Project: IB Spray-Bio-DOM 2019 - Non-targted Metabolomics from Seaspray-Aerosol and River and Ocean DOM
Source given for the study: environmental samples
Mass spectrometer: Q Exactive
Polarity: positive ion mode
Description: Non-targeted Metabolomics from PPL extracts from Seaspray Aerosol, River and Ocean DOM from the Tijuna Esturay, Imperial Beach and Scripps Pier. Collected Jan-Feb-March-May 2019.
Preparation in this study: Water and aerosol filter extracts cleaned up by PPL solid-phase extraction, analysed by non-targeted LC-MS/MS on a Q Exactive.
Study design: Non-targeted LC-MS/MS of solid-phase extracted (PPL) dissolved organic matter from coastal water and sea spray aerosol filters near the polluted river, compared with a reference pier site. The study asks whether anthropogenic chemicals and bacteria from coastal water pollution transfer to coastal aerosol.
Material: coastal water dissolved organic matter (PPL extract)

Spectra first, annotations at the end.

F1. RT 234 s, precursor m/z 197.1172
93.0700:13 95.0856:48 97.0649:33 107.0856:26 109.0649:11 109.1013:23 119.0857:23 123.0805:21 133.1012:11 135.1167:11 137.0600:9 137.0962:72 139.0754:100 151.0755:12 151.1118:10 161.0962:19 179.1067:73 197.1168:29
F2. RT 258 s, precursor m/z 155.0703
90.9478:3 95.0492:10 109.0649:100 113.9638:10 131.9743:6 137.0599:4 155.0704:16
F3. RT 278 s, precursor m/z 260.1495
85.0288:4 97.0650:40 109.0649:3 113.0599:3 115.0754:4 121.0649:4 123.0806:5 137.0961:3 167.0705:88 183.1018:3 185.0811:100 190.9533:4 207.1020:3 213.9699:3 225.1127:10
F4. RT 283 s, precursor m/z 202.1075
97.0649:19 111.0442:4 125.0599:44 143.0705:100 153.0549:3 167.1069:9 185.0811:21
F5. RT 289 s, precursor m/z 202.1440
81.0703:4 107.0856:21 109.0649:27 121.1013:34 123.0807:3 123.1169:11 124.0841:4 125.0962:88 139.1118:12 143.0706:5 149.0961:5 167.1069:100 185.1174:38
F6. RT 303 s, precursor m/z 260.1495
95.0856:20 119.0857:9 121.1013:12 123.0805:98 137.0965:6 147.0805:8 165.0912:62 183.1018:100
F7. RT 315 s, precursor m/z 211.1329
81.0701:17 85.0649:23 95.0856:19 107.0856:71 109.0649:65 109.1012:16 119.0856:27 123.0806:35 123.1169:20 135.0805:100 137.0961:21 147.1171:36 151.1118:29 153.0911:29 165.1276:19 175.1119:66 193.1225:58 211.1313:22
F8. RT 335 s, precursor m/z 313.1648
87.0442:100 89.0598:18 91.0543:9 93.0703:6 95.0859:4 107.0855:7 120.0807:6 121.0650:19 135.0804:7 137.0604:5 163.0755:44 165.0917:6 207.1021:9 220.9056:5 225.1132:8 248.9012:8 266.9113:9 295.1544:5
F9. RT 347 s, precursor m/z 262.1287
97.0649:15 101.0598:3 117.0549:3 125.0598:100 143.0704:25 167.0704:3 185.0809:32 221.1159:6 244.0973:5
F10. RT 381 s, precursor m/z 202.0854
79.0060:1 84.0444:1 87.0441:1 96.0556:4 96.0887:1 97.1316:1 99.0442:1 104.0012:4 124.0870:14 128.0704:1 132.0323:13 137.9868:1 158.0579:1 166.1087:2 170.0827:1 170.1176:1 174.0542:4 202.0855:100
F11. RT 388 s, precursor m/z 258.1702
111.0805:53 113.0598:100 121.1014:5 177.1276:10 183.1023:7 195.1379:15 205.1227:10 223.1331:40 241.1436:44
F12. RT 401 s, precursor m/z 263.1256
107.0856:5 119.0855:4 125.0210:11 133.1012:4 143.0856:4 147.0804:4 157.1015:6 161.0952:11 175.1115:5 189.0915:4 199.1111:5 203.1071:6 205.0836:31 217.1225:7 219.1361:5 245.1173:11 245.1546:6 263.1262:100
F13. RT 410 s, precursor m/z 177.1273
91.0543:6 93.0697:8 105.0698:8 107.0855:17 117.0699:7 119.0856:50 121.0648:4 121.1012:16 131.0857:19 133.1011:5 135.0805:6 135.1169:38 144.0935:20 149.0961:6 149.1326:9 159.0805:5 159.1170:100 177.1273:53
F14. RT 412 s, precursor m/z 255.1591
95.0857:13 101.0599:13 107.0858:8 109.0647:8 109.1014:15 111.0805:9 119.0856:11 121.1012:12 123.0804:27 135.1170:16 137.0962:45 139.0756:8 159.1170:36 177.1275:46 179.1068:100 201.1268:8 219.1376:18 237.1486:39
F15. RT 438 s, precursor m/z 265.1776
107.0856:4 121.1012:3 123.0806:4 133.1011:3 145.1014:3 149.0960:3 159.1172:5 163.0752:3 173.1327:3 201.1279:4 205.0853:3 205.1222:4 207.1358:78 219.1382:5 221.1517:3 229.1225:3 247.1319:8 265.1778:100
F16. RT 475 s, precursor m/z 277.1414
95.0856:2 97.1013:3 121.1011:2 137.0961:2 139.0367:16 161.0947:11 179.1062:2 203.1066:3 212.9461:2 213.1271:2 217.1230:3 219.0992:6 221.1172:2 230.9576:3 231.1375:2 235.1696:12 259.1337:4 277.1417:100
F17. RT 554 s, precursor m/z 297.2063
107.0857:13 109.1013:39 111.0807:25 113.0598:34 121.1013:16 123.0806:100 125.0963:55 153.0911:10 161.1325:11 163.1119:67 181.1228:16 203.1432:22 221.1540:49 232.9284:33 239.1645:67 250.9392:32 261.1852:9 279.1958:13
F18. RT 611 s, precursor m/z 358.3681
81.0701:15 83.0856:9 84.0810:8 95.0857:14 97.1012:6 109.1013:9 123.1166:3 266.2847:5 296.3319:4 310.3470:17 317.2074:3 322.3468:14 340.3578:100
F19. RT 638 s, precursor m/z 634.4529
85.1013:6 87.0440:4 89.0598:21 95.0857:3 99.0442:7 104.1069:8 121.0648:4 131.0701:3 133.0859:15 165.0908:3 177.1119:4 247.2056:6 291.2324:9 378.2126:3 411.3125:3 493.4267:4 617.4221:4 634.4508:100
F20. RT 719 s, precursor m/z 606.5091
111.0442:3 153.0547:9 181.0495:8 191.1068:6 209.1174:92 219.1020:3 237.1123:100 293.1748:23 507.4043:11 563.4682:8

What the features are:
F1 (197.1172): Level 3: related to the [M+H-H2O]+ ion of 5-(6-Methyl-6-hydroxyheptyl)furan-2(5H)-one, CC(C)(O)CCCCCC1C=CC(=O)O1, with +O -CH2 (+1.9793 Da). Ion formula C11H17O3+. The formula is firmer than the structure.
Fragment ions: 93.0700: C7H9+ (C4H8O3 lost); 95.0856: C7H11+ (C4H6O3 lost); 97.0649: C6H9O+ (C5H8O2 lost); 107.0856: C8H11+ (C3H6O3 lost); 109.0649: C7H9O+ (C4H8O2 lost); 109.1013: C8H13+ (C3H4O3 lost); 119.0857: C9H11+ (C2H6O3 lost); 123.0805: C8H11O+ (C3H6O2 lost); 133.1012: C10H13+ (CH2O2 + H2O lost); 135.1167: C10H15+ (CH2O3 lost); 137.0600: C8H9O2+ (C3H8O lost); 137.0962: C9H13O+ (C2H4O2 lost); 139.0754: C8H11O2+ (C3H6O lost); 151.0755: C9H11O2+ (C2H6O lost); 151.1118: C10H15O+ (CH2O2 lost); 161.0962: C11H13O+ (2 H2O lost); 179.1067: C11H15O2+ (H2O lost); 197.1168: C11H17O3+ precursor
F2 (155.0703): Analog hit: Phenylacetic acid | O=C(O)Cc1ccccc1 | [M+H]+ | delta +18.0106 | +H2O. That gives C8H11O3+. Reads as water added: a hydrated form, or a less dehydrated ion of the same compound. The formula is firmer than the structure.
Fragment ions: 95.0492: C6H7O+ (C2H4O2 lost); 109.0649: C7H9O+ (CH2O2 lost); 137.0599: C8H9O2+ (H2O lost); 155.0704: C8H11O3+ precursor
F3 (260.1495): The ion is C12H22NO5+.
Fragment ions: 97.0650: C6H9O+ (C6H13NO4 lost); 123.0806: C8H11O+ (C4H11NO4 lost); 167.0705: C9H11O3+ (C3H11NO2 lost); 185.0811: C9H13O4+ (C3H9NO lost); 225.1127: C12H17O4+ (H2O + NH3 lost)
F4 (202.1075): The ion is C9H16NO4+.
Fragment ions: 97.0649: C6H9O+ (C3H7NO3 lost); 111.0442: C6H7O2+ (C3H9NO2 lost); 125.0599: C7H9O2+ (C2H7NO2 lost); 143.0705: C7H11O3+ (C2H5NO lost); 185.0811: C9H13O4+ (NH3 lost)
F5 (202.1440): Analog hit: gamma-Octanolactone | CCCCC1CCC(=O)O1 | [M+NH4]+ | delta +42.0106 | +C2H2O. So [M+NH4]+ of C10H16O3. Treat the relationship as a lead only.
Fragment ions: 81.0703: C6H9+ (C4H11NO3 lost); 107.0856: C8H11+ (C2H9NO3 lost); 109.0649: C7H9O+ (C3H11NO2 lost); 123.0807: C8H11O+ (C2H9NO2 lost); 125.0962: C8H13O+ (C2H7NO2 lost); 139.1118: C9H15O+ (CH5NO2 lost); 149.0961: C10H13O+ (2 H2O + NH3 lost); 167.1069: C10H15O2+ (H2O + NH3 lost); 185.1174: C10H17O3+ (NH3 lost)
F6 (260.1495): C12H22NO5+; most likely C12H18O5 as [M+NH4]+. No structure assigned.
Fragment ions: 95.0856: C7H11+ (C5H11NO5 lost); 119.0857: C9H11+ (C3H11NO5 lost); 121.1013: C9H13+ (C3H9NO5 lost); 123.0805: C8H11O+ (C4H11NO4 lost); 137.0965: C9H13O+ (C3H9NO4 lost); 147.0805: C10H11O+ (C2H11NO4 lost); 165.0912: C10H13O2+ (C2H9NO3 lost); 183.1018: C10H15O3+ (C2H7NO2 lost)
Possible structures for C12H18O5 [M+NH4]+ (probability): [(5R,10S)-10-methyl-2,7-dioxooxecan-5-yl] acetate, CC(=O)OC1CCC(=O)OC(C)CCC(=O)C1 (13%); other (87%)
F7 (211.1329): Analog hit: 2-(6-hydroxy-6-methyloctyl)-2H-furan-5-one | CCC(C)(O)CCCCCC1C=CC(=O)O1 | [M+H-H2O]+ | delta +1.9793 | +O -CH2. Ion formula C12H19O3+. The scaffold is a hypothesis.
Fragment ions: 81.0701: C6H9+ (C6H10O3 lost); 85.0649: C5H9O+ (C7H10O2 lost); 95.0856: C7H11+ (C5H8O3 lost); 107.0856: C8H11+ (C4H8O3 lost); 109.0649: C7H9O+ (C5H10O2 lost); 109.1012: C8H13+ (C4H6O3 lost); 119.0856: C9H11+ (C3H8O3 lost); 123.0806: C8H11O+ (C4H8O2 lost); 123.1169: C9H15+ (C3H4O3 lost); 135.0805: C9H11O+ (C3H8O2 lost); 137.0961: C9H13O+ (C3H6O2 lost); 147.1171: C11H15+ (CH2O2 + H2O lost); 151.1118: C10H15O+ (C2H4O2 lost); 153.0911: C9H13O2+ (C3H6O lost); 165.1276: C11H17O+ (CH2O2 lost); 175.1119: C12H15O+ (2 H2O lost); 193.1225: C12H17O2+ (H2O lost); 211.1313: C12H19O3+ precursor
F8 (313.1648): C16H25O6+; most likely C16H24O6 as [M+H]+. No structure assigned.
Fragment ions: 87.0442: C4H7O2+; 89.0598: C4H9O2+; 91.0543: C7H7+; 93.0703: C7H9+; 95.0859: C7H11+; 107.0855: C8H11+; 121.0650: C8H9O+ (C8H16O5 lost); 135.0804: C9H11O+ (C7H14O5 lost); 137.0604: C8H9O2+ (C8H16O4 lost); 163.0755: C10H11O2+ (C6H14O4 lost); 165.0917: C10H13O2+ (C6H12O4 lost); 207.1021: C12H15O3+ (C4H10O3 lost); 225.1132: C12H17O4+ (C4H8O2 lost); 295.1544: C16H23O5+ (H2O lost)
F9 (262.1287): C11H20NO6+; most likely C11H16O6 as [M+NH4]+. No structure assigned.
Fragment ions: 97.0649: C6H9O+ (C5H11NO5 lost); 125.0598: C7H9O2+ (C4H11NO4 lost); 143.0704: C7H11O3+ (C4H9NO3 lost); 185.0809: C9H13O4+ (C2H7NO2 lost)
F10 (202.0854): Neutral formula C7H12ClN5 ([M+H]+); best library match Simazine, SMILES CCNc1nc(Cl)nc(NCC)n1. Belongs to Organoheterocyclic compounds > Triazines.
Fragment ions: 96.0556: C4H6N3+ (C3H7ClN2 lost); 124.0870: C6H10N3+ (CH3ClN2 lost); 132.0323: C4H7ClN3+ (C3H6N2 lost); 166.1087: C7H12N5+ (HCl lost); 174.0542: C5H9ClN5+ (C2H4 lost); 202.0855: C7H13ClN5+ precursor
F11 (258.1702): The ion is C13H24NO4+. Likely class: Lactones.
Fragment ions: 111.0805: C7H11O+ (C6H13NO3 lost); 113.0598: C6H9O2+ (C7H15NO2 lost); 121.1014: C9H13+ (C4H11NO4 lost); 177.1276: C12H17O+ (CH7NO3 lost); 183.1023: C10H15O3+ (C3H9NO lost); 195.1379: C12H19O2+ (CH5NO2 lost); 205.1227: C13H17O2+ (2 H2O + NH3 lost); 223.1331: C13H19O3+ (H2O + NH3 lost); 241.1436: C13H21O4+ (NH3 lost)
F12 (263.1256): C13H20NaO4+; most likely C13H20O4 as [M+Na]+. No structure assigned.
Fragment ions: 107.0856: C8H11+ (C5H9NaO4 lost); 119.0855: C9H11+ (C4H9NaO4 lost); 125.0210: C4H6NaO3+ (C9H14O lost); 133.1012: C10H13+ (C3H7NaO4 lost); 143.0856: C11H11+ (C2H9NaO4 lost); 147.0804: C10H11O+ (C3H9NaO3 lost); 157.1015: C12H13+ (CH7NaO4 lost); 175.1115: C12H15O+ (CH5NaO3 lost); 189.0915: C12H13O2+ (CH7NaO2 lost); 203.1071: C13H15O2+ (H5NaO2 lost); 205.0836: C10H14NaO3+ (C3H6O lost); 219.1361: C12H20NaO2+ (CO2 lost); 263.1262: C13H20NaO4+ precursor
F13 (177.1273): The ion is C12H17O+. Co-elutes with F14, which gives this ion as a fragment: possibly formed in the source.
Fragment ions: 91.0543: C7H7+ (C5H10O lost); 93.0697: C7H9+ (C5H8O lost); 105.0698: C8H9+ (C4H8O lost); 107.0855: C8H11+ (C4H6O lost); 117.0699: C9H9+ (C3H8O lost); 119.0856: C9H11+ (C3H6O lost); 121.0648: C8H9O+ (C4H8 lost); 121.1012: C9H13+ (C3H4O lost); 131.0857: C10H11+ (C2H6O lost); 133.1011: C10H13+ (C2H4O lost); 135.0805: C9H11O+ (C3H6 lost); 135.1169: C10H15+ (C2H2O lost); 144.0935: C11H12+•; 149.0961: C10H13O+ (C2H4 lost); 149.1326: C11H17+ (CO lost); 159.1170: C12H15+ (H2O lost); 177.1273: C12H17O+ precursor
F14 (255.1591): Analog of 7-methylidene-10-oxo-4-propan-2-ylundec-5-enoic acid (C=C(C=CC(CCC(=O)O)C(C)C)CCC(C)=O); mass difference +1.9793, +O -CH2. So [M+H]+ of C14H22O4. The formula is firmer than the structure.
Fragment ions: 95.0857: C7H11+ (C7H12O4 lost); 101.0599: C5H9O2+ (C9H14O2 lost); 107.0858: C8H11+ (C6H12O4 lost); 109.0647: C7H9O+ (C7H14O3 lost); 109.1014: C8H13+ (C6H10O4 lost); 111.0805: C7H11O+ (C7H12O3 lost); 119.0856: C9H11+ (C5H12O4 lost); 121.1012: C9H13+ (C5H10O4 lost); 123.0804: C8H11O+ (C6H12O3 lost); 135.1170: C10H15+ (C4H8O4 lost); 137.0962: C9H13O+ (C5H10O3 lost); 139.0756: C8H11O2+ (C6H12O2 lost); 159.1170: C12H15+ (C2H8O4 lost); 177.1275: C12H17O+ (C2H6O3 lost); 179.1068: C11H15O2+ (C3H8O2 lost); 201.1268: C14H17O+ (3 H2O lost); 219.1376: C14H19O2+ (2 H2O lost); 237.1486: C14H21O3+ (H2O lost)
F15 (265.1776): The ion is C14H26NaO3+.
Fragment ions: 107.0856: C8H11+ (C6H15NaO3 lost); 123.0806: C8H11O+ (C6H15NaO2 lost); 159.1172: C12H15+ (C2H11NaO3 lost); 173.1327: C13H17+ (CH9NaO3 lost); 207.1358: C11H20NaO2+ (C3H6O lost); 221.1517: C12H22NaO2+ (C2H4O lost); 265.1778: C14H26NaO3+ precursor
F16 (277.1414): The ion is C14H22NaO4+. This ion alone may not settle the call.
Fragment ions: 95.0856: C7H11+ (C7H11NaO4 lost); 97.1013: C7H13+ (C7H9NaO4 lost); 121.1011: C9H13+ (C5H9NaO4 lost); 137.0961: C9H13O+ (C5H9NaO3 lost); 139.0367: C5H8NaO3+ (C9H14O lost); 161.0947: C9H14NaO+ (C5H8O3 lost); 179.1062: C11H15O2+ (C3H7NaO2 lost); 203.1066: C13H15O2+ (CH7NaO2 lost); 217.1230: C14H17O2+ (H5NaO2 lost); 219.0992: C11H16NaO3+ (C3H6O lost); 221.1172: C13H17O3+ (CH5NaO lost); 277.1417: C14H22NaO4+ precursor
F17 (297.2063): Best ion formula, uncertain: C17H29O4+.
Fragment ions: 107.0857: C8H11+ (C9H18O4 lost); 109.1013: C8H13+ (C9H16O4 lost); 111.0807: C7H11O+ (C10H18O3 lost); 113.0598: C6H9O2+ (C11H20O2 lost); 121.1013: C9H13+ (C8H16O4 lost); 123.0806: C8H11O+ (C9H18O3 lost); 125.0963: C8H13O+ (C9H16O3 lost); 153.0911: C9H13O2+ (C8H16O2 lost); 161.1325: C12H17+ (C5H12O4 lost); 163.1119: C11H15O+ (C6H14O3 lost); 181.1228: C11H17O2+ (C6H12O2 lost); 203.1432: C14H19O+ (C3H10O3 lost); 221.1540: C14H21O2+ (C3H8O2 lost); 239.1645: C14H23O3+ (C3H6O lost); 261.1852: C17H25O2+ (2 H2O lost); 279.1958: C17H27O3+ (H2O lost)
F18 (358.3681): C22H48NO2+; most likely C22H47NO2 as [M+H]+. No structure assigned.
Fragment ions: 81.0701: C6H9+; 83.0856: C6H11+; 84.0810: C5H10N+; 95.0857: C7H11+; 97.1012: C7H13+; 109.1013: C8H13+; 310.3470: C21H44N+ (CH4O2 lost); 322.3468: C22H44N+ (2 H2O lost); 340.3578: C22H46NO+ (H2O lost)
F19 (634.4529): The ion is C33H64NO10+. Likely class: Phenol ethers.
Fragment ions: 85.1013: C6H13+; 87.0440: C4H7O2+; 89.0598: C4H9O2+; 95.0857: C7H11+; 99.0442: C5H7O2+; 121.0648: C8H9O+; 131.0701: C6H11O3+; 133.0859: C6H13O3+; 165.0908: C10H13O2+; 177.1119: C8H17O4+; 247.2056: C17H27O+; 291.2324: C19H31O2+; 378.2126: C17H32NO8+; 493.4267: C31H57O4+ (C2H7NO6 lost); 634.4508: C33H64NO10+ precursor
F20 (606.5091): Best ion formula, uncertain: C37H68NO5+.
Fragment ions: 153.0547: C8H9O3+; 181.0495: C9H9O4+; 191.1068: C12H15O2+; 209.1174: C12H17O3+; 237.1123: C13H17O4+; 293.1748: C17H25O4+; 507.4043: C31H55O5+ (C6H13N lost); 563.4682: C35H63O5+ (C2H5N lost)
